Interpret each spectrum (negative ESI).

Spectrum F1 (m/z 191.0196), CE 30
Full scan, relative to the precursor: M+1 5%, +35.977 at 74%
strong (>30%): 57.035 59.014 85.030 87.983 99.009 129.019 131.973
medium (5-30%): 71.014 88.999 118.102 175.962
Fragment formulas: 129.019 C5H5O4-, 99.009 C4H3O3-, 85.030 C4H5O2-, 71.014 C3H3O2-, 59.014 C2H3O2-, 57.035 C3H5O-. C6H7O7-; most likely C6H8O7 as [M-H]-. No structure assigned. Estimated probability 1.00. tR 160 s.
Possible structures for C6H8O7 [M-H]- (probability): Citric acid, O=C(O)CC(O)(CC(=O)O)C(=O)O 0.22; Glucaro-1,4-lactone, O=C1OC(C(O)C(=O)O)C(O)C1O 0.09; Isocitric acid, O=C(O)CC(C(=O)O)C(O)C(=O)O 0.09; galactaro-1,5-lactone, O=C1OC(C(=O)O)C(O)C(O)C1O 0.05; 5-dehydro-4-deoxy-glucaric acid, O=C(O)C(=O)CC(O)C(O)C(=O)O 0.05; not listed 0.50

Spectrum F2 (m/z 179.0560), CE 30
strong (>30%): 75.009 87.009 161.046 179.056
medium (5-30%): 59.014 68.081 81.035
Fragment formulas: 161.046 C6H9O5-, 87.009 C3H3O3-, 75.009 C2H3O3-. C6H11O6-; most likely C6H12O6 as [M-H]-. No structure assigned. Estimated probability 0.93. tR 160 s.
Possible structures for C6H12O6 [M-H]- (probability): 2,3,4,5-tetrahydroxyhexanoic acid, CC(O)C(O)C(O)C(O)C(=O)O 0.33; myo-Inositol, OC1C(O)C(O)C(O)C(O)C1O 0.20; not listed 0.47

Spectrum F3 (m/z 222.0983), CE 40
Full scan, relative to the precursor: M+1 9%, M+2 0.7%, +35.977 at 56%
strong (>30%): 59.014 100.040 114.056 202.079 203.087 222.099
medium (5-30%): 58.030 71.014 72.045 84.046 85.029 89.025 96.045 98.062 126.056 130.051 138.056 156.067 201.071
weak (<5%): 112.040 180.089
C8H16NO6-; most likely C8H17NO6 as [M-H]-. No structure assigned. Estimated probability 0.95. tR 163 s.
Possible structures for C8H17NO6 [M-H]- (probability): N-(1,3,4,5,6-pentahydroxyhexan-2-yl)acetamide, CC(=O)NC(CO)C(O)C(O)C(O)CO 0.41; N-[(2S,3R,4R,5R)-2,3,4,5,6-pentahydroxyhexyl]acetamide, CC(=O)NCC(O)C(O)C(O)C(O)CO 0.03; CC(=O)NC(CO)C(O)C(CO)OCO 0.03; not listed 0.53

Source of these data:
MS platform: Thermo Orbitrap Exploris 120
Run type: pooled QC
Sample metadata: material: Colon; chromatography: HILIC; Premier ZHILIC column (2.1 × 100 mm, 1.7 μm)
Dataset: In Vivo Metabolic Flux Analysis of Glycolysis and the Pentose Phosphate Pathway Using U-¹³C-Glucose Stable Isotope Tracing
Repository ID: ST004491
